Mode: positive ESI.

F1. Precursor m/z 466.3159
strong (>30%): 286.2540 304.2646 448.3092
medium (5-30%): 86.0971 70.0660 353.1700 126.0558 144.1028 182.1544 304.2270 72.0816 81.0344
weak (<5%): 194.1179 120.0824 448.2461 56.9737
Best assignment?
The ion is C26H44NO6+. Retention 598 s.
Peak formulas, by exact mass: 448.3092 C26H42NO5+ loss of H2O; 304.2646 C20H34NO+ loss of C6H10O5; 286.2540 C20H32N+ loss of C6H12O6; 194.1179 C11H16NO2+; 182.1544 C11H20NO+; 144.1028 C7H14NO2+; 126.0558 C6H8NO2+; 86.0971 C5H12N+; 81.0344 C5H5O+; 72.0816 C4H10N+; 70.0660 C4H8N+

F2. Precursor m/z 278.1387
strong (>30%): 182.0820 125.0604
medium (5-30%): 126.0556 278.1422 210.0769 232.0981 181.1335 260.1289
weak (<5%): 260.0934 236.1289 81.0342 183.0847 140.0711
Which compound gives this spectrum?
C15H20NO4+; most likely C15H19NO4 as [M+H]+. No structure assigned. Retention 598 s.
Peak formulas, by exact mass: 278.1422 C15H20NO4+ (precursor); 260.1289 C15H18NO3+ loss of H2O; 236.1289 C13H18NO3+ loss of C2H2O; 232.0981 C13H14NO3+ loss of C2H6O; 210.0769 C10H12NO4+ loss of C5H8; 182.0820 C9H12NO3+ loss of C6H8O; 140.0711 C7H10NO2+ loss of C8H10O2; 126.0556 C6H8NO2+ loss of C9H12O2; 125.0604 C7H9O2+ loss of C8H11NO2; 81.0342 C5H5O+ loss of C10H15NO3

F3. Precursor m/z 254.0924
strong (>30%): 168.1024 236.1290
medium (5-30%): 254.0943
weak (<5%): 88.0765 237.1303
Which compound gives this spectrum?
No confident match or formula. Retention 599 s.

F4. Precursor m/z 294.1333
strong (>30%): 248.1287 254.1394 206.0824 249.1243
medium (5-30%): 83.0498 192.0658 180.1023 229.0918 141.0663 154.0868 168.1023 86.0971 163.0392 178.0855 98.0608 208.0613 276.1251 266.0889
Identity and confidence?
The ion is C15H20NO5+. Retention 602 s.
Peak formulas, by exact mass: 276.1251 C15H18NO4+ loss of H2O; 248.1287 C14H18NO3+ loss of CH2O2; 208.0613 C10H10NO4+ loss of C5H10O; 206.0824 C11H12NO3+ loss of C4H8O2; 192.0658 C10H10NO3+ loss of C5H10O2; 180.1023 C10H14NO2+ loss of C5H6O3; 168.1023 C9H14NO2+ loss of C6H6O3; 163.0392 C9H7O3+ loss of C6H13NO2; 154.0868 C8H12NO2+ loss of C7H8O3; 98.0608 C5H8NO+ loss of C10H12O4; 86.0971 C5H12N+; 83.0498 C5H7O+

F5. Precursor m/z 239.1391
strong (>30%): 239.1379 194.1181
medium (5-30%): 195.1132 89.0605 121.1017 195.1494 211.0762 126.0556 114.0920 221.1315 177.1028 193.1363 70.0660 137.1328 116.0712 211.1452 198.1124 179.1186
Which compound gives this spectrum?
No annotation. Retention 602 s.

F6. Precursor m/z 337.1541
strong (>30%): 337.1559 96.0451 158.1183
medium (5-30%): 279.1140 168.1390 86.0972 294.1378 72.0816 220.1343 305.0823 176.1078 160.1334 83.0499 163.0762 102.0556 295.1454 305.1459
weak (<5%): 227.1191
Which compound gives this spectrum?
C20H21N2O3+; most likely C20H20N2O3 as [M+H]+. No structure assigned. Retention 603 s.
Peak formulas, by exact mass: 337.1559 C20H21N2O3+ (precursor); 295.1454 C18H19N2O2+ loss of C2H2O; 294.1378 C18H18N2O2+•; 279.1140 C17H15N2O2+ loss of C3H6O; 227.1191 C14H15N2O+ loss of C6H6O2; 176.1078 C11H14NO+ loss of C9H7NO2; 163.0762 C10H11O2+ loss of C10H10N2O; 102.0556 C4H8NO2+; 96.0451 C5H6NO+; 86.0972 C5H12N+; 83.0499 C5H7O+; 72.0816 C4H10N+

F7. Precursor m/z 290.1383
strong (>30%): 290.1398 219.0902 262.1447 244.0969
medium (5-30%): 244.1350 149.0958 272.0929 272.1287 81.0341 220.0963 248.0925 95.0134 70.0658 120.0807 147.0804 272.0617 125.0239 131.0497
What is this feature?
The ion is C16H20NO4+. Retention 603 s.
Peak formulas, by exact mass: 290.1398 C16H20NO4+ (precursor); 272.1287 C16H18NO3+ loss of H2O; 262.1447 C15H20NO3+ loss of CO; 248.0925 C13H14NO4+ loss of C3H6; 244.1350 C15H18NO2+ loss of CH2O2; 219.0902 C12H13NO3+•; 149.0958 C10H13O+ loss of C6H7NO3; 147.0804 C10H11O+ loss of C6H9NO3; 131.0497 C9H7O+ loss of C7H13NO3; 125.0239 C6H5O3+ loss of C10H15NO; 120.0807 C8H10N+ loss of C8H10O4; 95.0134 C5H3O2+ loss of C11H17NO2; 81.0341 C5H5O+; 70.0658 C4H8N+

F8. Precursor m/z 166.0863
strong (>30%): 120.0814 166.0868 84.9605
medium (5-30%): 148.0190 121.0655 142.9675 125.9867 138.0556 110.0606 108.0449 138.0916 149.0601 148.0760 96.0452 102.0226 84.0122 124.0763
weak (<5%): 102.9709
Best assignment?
C9H12NO2+; most likely C9H11NO2 as [M+H]+. No structure assigned. Retention 604 s.
Peak formulas, by exact mass: 166.0868 C9H12NO2+ (precursor); 149.0601 C9H9O2+ loss of NH3; 148.0760 C9H10NO+ loss of H2O; 138.0916 C8H12NO+ loss of CO; 138.0556 C7H8NO2+ loss of C2H4; 124.0763 C7H10NO+ loss of C2H2O; 121.0655 C8H9O+ loss of CH3NO; 120.0814 C8H10N+ loss of CH2O2; 110.0606 C6H8NO+ loss of C3H4O; 108.0449 C6H6NO+ loss of C3H6O; 96.0452 C5H6NO+ loss of C4H6O

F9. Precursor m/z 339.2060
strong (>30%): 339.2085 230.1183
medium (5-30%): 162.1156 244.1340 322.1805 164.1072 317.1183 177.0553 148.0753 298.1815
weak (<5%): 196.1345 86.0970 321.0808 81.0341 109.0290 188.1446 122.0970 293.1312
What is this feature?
Tentative composition C21H27N2O2+. Retention 605 s.
Peak formulas, by exact mass: 339.2085 C21H27N2O2+ (precursor); 322.1805 C21H24NO2+ loss of NH3; 298.1815 C19H24NO2+ loss of C2H3N; 244.1340 C15H18NO2+ loss of C6H9N; 230.1183 C14H16NO2+ loss of C7H11N; 196.1345 C11H18NO2+ loss of C10H9N; 188.1446 C13H18N+ loss of C8H9NO2; 164.1072 C10H14NO+ loss of C11H13NO; 162.1156 C10H14N2+•; 122.0970 C8H12N+; 109.0290 C6H5O2+; 86.0970 C5H12N+; 81.0341 C5H5O+

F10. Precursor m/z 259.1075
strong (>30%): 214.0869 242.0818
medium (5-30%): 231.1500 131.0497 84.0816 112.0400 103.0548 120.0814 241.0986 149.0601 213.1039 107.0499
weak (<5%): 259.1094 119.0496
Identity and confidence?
The ion is C14H15N2O3+. Retention 605 s.
Peak formulas, by exact mass: 259.1094 C14H15N2O3+ (precursor); 242.0818 C14H12NO3+ loss of NH3; 241.0986 C14H13N2O2+ loss of H2O; 214.0869 C13H12NO2+ loss of CH3NO; 213.1039 C13H13N2O+ loss of CH2O2; 149.0601 C9H9O2+ loss of C5H6N2O; 131.0497 C9H7O+ loss of C5H8N2O2; 120.0814 C8H10N+ loss of C6H5NO3; 119.0496 C8H7O+ loss of C6H8N2O2; 112.0400 C5H6NO2+ loss of C9H9NO; 107.0499 C7H7O+ loss of C7H8N2O2; 103.0548 C8H7+ loss of C6H8N2O3; 84.0816 C5H10N+ loss of C9H5NO3

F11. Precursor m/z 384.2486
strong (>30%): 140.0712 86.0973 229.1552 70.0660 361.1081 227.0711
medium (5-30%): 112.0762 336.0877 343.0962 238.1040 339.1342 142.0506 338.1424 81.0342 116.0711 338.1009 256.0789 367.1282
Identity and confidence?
C19H34N3O5+; most likely C19H33N3O5 as [M+H]+. No structure assigned. Retention 607 s.
Peak formulas, by exact mass: 229.1552 C11H21N2O3+ loss of C8H13NO2; 142.0506 C6H8NO3+; 140.0712 C7H10NO2+; 116.0711 C5H10NO2+; 112.0762 C6H10NO+; 86.0973 C5H12N+; 81.0342 C5H5O+; 70.0660 C4H8N+

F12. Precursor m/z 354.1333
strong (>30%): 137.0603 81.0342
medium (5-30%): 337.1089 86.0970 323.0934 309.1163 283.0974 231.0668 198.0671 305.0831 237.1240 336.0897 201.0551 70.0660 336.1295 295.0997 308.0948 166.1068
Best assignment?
The ion is C20H20NO5+. Retention 607 s.
Peak formulas, by exact mass: 337.1089 C20H17O5+ loss of NH3; 323.0934 C19H15O5+ loss of CH5N; 305.0831 C19H13O4+ loss of CH7NO; 283.0974 C17H15O4+ loss of C3H5NO; 231.0668 C13H11O4+ loss of C7H9NO; 201.0551 C12H9O3+ loss of C8H11NO2; 137.0603 C8H9O2+; 86.0970 C5H12N+; 81.0342 C5H5O+; 70.0660 C4H8N+

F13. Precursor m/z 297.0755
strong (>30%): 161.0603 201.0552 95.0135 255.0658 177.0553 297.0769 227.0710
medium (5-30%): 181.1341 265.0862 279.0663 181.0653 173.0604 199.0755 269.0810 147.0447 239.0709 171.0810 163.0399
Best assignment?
The ion is C17H13O5+. Retention 608 s.
Peak formulas, by exact mass: 297.0769 C17H13O5+ (precursor); 279.0663 C17H11O4+ loss of H2O; 269.0810 C16H13O4+ loss of CO; 255.0658 C15H11O4+ loss of C2H2O; 239.0709 C15H11O3+ loss of C2H2O2; 227.0710 C14H11O3+ loss of C3H2O2; 201.0552 C12H9O3+ loss of C5H4O2; 199.0755 C13H11O2+ loss of C4H2O3; 181.0653 C13H9O+ loss of C4H4O4; 177.0553 C10H9O3+ loss of C7H4O2; 173.0604 C11H9O2+ loss of C6H4O3; 163.0399 C9H7O3+ loss of C8H6O2; 161.0603 C10H9O2+ loss of C7H4O3; 147.0447 C9H7O2+ loss of C8H6O3; 95.0135 C5H3O2+

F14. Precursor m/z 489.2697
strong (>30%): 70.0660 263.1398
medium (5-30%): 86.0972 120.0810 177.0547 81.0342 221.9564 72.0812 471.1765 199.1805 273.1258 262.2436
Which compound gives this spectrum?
C25H37N4O6+; most likely C25H36N4O6 as [M+H]+. No structure assigned. Retention 608 s.
Peak formulas, by exact mass: 263.1398 C14H19N2O3+; 199.1805 C11H23N2O+; 177.0547 C10H9O3+; 120.0810 C8H10N+; 86.0972 C5H12N+; 81.0342 C5H5O+; 72.0812 C4H10N+; 70.0660 C4H8N+

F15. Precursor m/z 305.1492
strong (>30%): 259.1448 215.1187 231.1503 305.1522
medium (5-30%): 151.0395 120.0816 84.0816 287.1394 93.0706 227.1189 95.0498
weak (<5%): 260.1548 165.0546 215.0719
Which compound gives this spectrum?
The ion is C16H21N2O4+. Retention 609 s.
Peak formulas, by exact mass: 305.1522 C16H21N2O4+ (precursor); 287.1394 C16H19N2O3+ loss of H2O; 259.1448 C15H19N2O2+ loss of CH2O2; 231.1503 C14H19N2O+ loss of C2H2O3; 227.1189 C14H15N2O+ loss of C2H6O3; 215.1187 C13H15N2O+ loss of C3H6O3; 215.0719 C13H11O3+ loss of C3H10N2O; 165.0546 C9H9O3+ loss of C7H12N2O; 151.0395 C8H7O3+ loss of C8H14N2O; 120.0816 C8H10N+ loss of C8H11NO4; 95.0498 C6H7O+; 93.0706 C7H9+; 84.0816 C5H10N+

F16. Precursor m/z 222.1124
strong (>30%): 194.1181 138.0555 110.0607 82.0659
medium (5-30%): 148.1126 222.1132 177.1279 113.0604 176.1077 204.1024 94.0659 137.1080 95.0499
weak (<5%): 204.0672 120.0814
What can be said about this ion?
C12H16NO3+; most likely C12H15NO3 as [M+H]+. No structure assigned. Retention 611 s.
Peak formulas, by exact mass: 222.1132 C12H16NO3+ (precursor); 204.1024 C12H14NO2+ loss of H2O; 194.1181 C11H16NO2+ loss of CO; 176.1077 C11H14NO+ loss of CH2O2; 148.1126 C10H14N+ loss of C2H2O3; 138.0555 C7H8NO2+ loss of C5H8O; 120.0814 C8H10N+ loss of C4H6O3; 113.0604 C6H9O2+ loss of C6H7NO; 110.0607 C6H8NO+ loss of C6H8O2; 95.0499 C6H7O+ loss of C6H9NO2; 94.0659 C6H8N+ loss of C6H8O3; 82.0659 C5H8N+ loss of C7H8O3
Candidates for C12H15NO3 [M+H]+, with the chance of each: CCC(C)C1C(=O)OCc2ccc(C=O)n21 (24%); Cc1ccc(C=O)n1C1C(=O)OC(C)C1C (in silico) (3%); other (73%)

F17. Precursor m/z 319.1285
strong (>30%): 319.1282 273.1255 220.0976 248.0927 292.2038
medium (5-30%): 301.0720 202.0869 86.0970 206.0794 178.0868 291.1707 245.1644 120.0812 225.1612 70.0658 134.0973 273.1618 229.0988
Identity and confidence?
No confident match or formula. Retention 611 s.

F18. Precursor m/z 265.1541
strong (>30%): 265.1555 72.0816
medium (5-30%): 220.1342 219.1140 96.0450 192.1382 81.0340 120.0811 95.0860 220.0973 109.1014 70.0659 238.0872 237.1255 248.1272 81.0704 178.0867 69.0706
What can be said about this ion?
Tentative composition C14H21N2O3+. Retention 613 s.
Peak formulas, by exact mass: 265.1555 C14H21N2O3+ (precursor); 220.1342 C13H18NO2+ loss of CH3NO; 220.0973 C12H14NO3+ loss of C2H7N; 219.1140 C12H15N2O2+ loss of C2H6O; 192.1382 C12H18NO+ loss of C2H3NO2; 178.0867 C10H12NO2+ loss of C4H9NO; 120.0811 C8H10N+ loss of C6H11NO3; 109.1014 C8H13+ loss of C6H8N2O3; 96.0450 C5H6NO+ loss of C9H15NO2; 95.0860 C7H11+ loss of C7H10N2O3; 81.0704 C6H9+ loss of C8H12N2O3; 81.0340 C5H5O+ loss of C9H16N2O2; 72.0816 C4H10N+ loss of C10H11NO3; 70.0659 C4H8N+ loss of C10H13NO3; 69.0706 C5H9+ loss of C9H12N2O3

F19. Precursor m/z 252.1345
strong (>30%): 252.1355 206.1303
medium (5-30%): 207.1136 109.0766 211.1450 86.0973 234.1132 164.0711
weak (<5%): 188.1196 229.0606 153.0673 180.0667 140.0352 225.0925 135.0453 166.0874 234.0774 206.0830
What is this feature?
C12H18N3O3+; most likely C12H17N3O3 as [M+H]+. No structure assigned. Retention 613 s.
Peak formulas, by exact mass: 252.1355 C12H18N3O3+ (precursor); 207.1136 C11H15N2O2+ loss of CH3NO; 206.1303 C11H16N3O+ loss of CH2O2; 206.0830 C11H12NO3+ loss of CH6N2; 188.1196 C11H14N3+ loss of CH2O2 + H2O; 180.0667 C9H10NO3+ loss of C3H8N2; 166.0874 C9H12NO2+ loss of C3H6N2O; 164.0711 C9H10NO2+ loss of C3H8N2O; 153.0673 C7H9N2O2+ loss of C5H9NO; 140.0352 C6H6NO3+ loss of C6H12N2; 135.0453 C8H7O2+ loss of C4H11N3O; 109.0766 C6H9N2+ loss of C6H9NO3; 86.0973 C5H12N+ loss of C7H6N2O3

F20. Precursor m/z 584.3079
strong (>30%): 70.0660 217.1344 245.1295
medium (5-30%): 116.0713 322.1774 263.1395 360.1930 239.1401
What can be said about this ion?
C30H42N5O7+; most likely C30H41N5O7 as [M+H]+. No structure assigned. Likely class: Polypeptides. Retention 613 s.
Peak formulas, by exact mass: 360.1930 C19H26N3O4+; 322.1774 C16H24N3O4+; 263.1395 C14H19N2O3+; 245.1295 C14H17N2O2+; 239.1401 C12H19N2O3+; 217.1344 C13H17N2O+; 116.0713 C5H10NO2+; 70.0660 C4H8N+
Candidates for C30H41N5O7 [M+H]+, with the chance of each: CCC(C)C(NC(=O)C1CCC(=O)N1)C(=O)N1CCCC1C(=O)NC(Cc1ccccc1)C(=O)N1CCCC1C(=O)O (in silico) (12%); other (88%)

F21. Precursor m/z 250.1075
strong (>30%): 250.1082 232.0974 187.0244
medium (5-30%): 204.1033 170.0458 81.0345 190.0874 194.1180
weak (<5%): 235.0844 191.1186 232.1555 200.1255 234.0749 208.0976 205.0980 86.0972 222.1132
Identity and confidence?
The ion is C13H16NO4+. Retention 614 s.
Peak formulas, by exact mass: 250.1082 C13H16NO4+ (precursor); 232.0974 C13H14NO3+ loss of H2O; 222.1132 C12H16NO3+ loss of CO; 208.0976 C11H14NO3+ loss of C2H2O; 204.1033 C12H14NO2+ loss of CH2O2; 194.1180 C11H16NO2+ loss of C2O2; 190.0874 C11H12NO2+ loss of C2H4O2; 170.0458 C7H8NO4+ loss of C6H8; 86.0972 C5H12N+ loss of C8H4O4; 81.0345 C5H5O+ loss of C8H11NO3

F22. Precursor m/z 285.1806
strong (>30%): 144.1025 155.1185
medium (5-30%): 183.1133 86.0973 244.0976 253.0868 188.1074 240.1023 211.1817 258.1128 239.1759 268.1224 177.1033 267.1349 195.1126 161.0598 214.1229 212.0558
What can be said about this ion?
The ion is C14H25N2O4+. Retention 615 s.
Peak formulas, by exact mass: 239.1759 C13H23N2O2+ loss of CH2O2; 214.1229 C14H16NO+ loss of H9NO3; 211.1817 C12H23N2O+ loss of C2H2O3; 188.1074 C12H14NO+ loss of C2H11NO3; 183.1133 C9H15N2O2+ loss of C5H10O2; 155.1185 C8H15N2O+ loss of C6H10O3; 144.1025 C7H14NO2+ loss of C7H11NO2; 86.0973 C5H12N+ loss of C9H13NO4

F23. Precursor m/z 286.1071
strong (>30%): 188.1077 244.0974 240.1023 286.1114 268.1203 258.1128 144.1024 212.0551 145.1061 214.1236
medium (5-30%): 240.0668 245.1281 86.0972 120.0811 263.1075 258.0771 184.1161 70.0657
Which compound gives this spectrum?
Unknown. Retention 616 s.

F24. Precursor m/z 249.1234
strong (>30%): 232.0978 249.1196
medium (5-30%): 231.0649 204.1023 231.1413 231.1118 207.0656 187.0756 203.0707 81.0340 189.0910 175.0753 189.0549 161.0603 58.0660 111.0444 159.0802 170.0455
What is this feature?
No confident match or formula. Retention 616 s.

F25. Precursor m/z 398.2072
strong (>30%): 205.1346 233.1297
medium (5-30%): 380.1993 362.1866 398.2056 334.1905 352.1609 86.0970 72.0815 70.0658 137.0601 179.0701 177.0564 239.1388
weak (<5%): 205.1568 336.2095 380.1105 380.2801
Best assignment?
C22H28N3O4+; most likely C22H27N3O4 as [M+H]+. No structure assigned. Retention 617 s.
Peak formulas, by exact mass: 398.2056 C22H28N3O4+ (precursor); 380.1993 C22H26N3O3+ loss of H2O; 362.1866 C22H24N3O2+ loss of 2 H2O; 336.2095 C21H26N3O+ loss of CH2O3; 334.1905 C18H26N2O4+•; 233.1297 C13H17N2O2+ loss of C9H11NO2; 205.1346 C12H17N2O+ loss of C10H11NO3; 177.0564 C10H9O3+; 137.0601 C8H9O2+; 86.0970 C5H12N+; 72.0815 C4H10N+; 70.0658 C4H8N+

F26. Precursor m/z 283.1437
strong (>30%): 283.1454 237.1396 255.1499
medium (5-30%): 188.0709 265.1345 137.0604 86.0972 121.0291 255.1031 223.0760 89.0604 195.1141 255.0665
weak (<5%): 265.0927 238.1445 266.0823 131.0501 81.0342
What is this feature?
The ion is C17H19N2O2+. Retention 619 s.
Peak formulas, by exact mass: 283.1454 C17H19N2O2+ (precursor); 265.1345 C17H17N2O+ loss of H2O; 255.1499 C16H19N2O+ loss of CO; 237.1396 C16H17N2+ loss of CH2O2; 223.0760 C15H11O2+ loss of C2H8N2; 195.1141 C10H15N2O2+ loss of C7H4; 188.0709 C11H10NO2+ loss of C6H9N; 137.0604 C8H9O2+ loss of C9H10N2; 131.0501 C9H7O+ loss of C8H12N2O; 121.0291 C7H5O2+ loss of C10H14N2; 86.0972 C5H12N+ loss of C12H7NO2; 81.0342 C5H5O+

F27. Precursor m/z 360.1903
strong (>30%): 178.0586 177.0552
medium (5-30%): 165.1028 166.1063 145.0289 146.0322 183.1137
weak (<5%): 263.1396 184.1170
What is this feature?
No annotation. Retention 620 s.

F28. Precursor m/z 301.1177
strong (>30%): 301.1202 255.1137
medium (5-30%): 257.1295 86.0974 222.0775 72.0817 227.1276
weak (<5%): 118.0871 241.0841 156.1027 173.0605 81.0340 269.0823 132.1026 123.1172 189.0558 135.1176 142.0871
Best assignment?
The ion is C16H17N2O4+. Retention 622 s.
Peak formulas, by exact mass: 301.1202 C16H17N2O4+ (precursor); 257.1295 C15H17N2O2+ loss of CO2; 255.1137 C15H15N2O2+ loss of CH2O2; 222.0775 C11H12NO4+ loss of C5H5N; 189.0558 C11H9O3+ loss of C5H8N2O; 173.0605 C11H9O2+ loss of C5H8N2O2; 142.0871 C7H12NO2+ loss of C9H5NO2; 81.0340 C5H5O+; 72.0817 C4H10N+

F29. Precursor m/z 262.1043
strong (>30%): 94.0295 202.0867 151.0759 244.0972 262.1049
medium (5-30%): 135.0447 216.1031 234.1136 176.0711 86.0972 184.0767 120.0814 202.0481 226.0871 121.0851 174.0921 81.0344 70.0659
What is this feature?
The ion is C12H17NNaO4+. This ion alone may not settle the call. Retention 622 s.
Peak formulas, by exact mass: 262.1049 C12H17NNaO4+ (precursor); 202.0867 C12H12NO2+ loss of H5NaO2; 202.0481 C9H9NNaO3+ loss of C3H8O; 184.0767 C12H10NO+ loss of H7NaO3; 176.0711 C10H10NO2+ loss of C2H7NaO2; 174.0921 C11H12NO+ loss of CH5NaO3; 151.0759 C9H11O2+ loss of C3H6NNaO2; 135.0447 C8H7O2+ loss of C4H10NNaO2; 120.0814 C8H10N+ loss of C4H7NaO4; 94.0295 C5H4NO+ loss of C7H13NaO3; 86.0972 C5H12N+ loss of C7H5NaO4; 81.0344 C5H5O+ loss of C7H12NNaO3; 70.0659 C4H8N+ loss of C8H9NaO4

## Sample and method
Source given for the study: cereal vinegar sediment (food)
Instrument: Q Exactive HF-X
Run details: extract: 80% methanol; material: cereal vinegar sediment; method: positive mode, HSS T3, Q Exactive HF-X
Study: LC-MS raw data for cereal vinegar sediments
Tags: cereal vinegar sediment, LC-MS
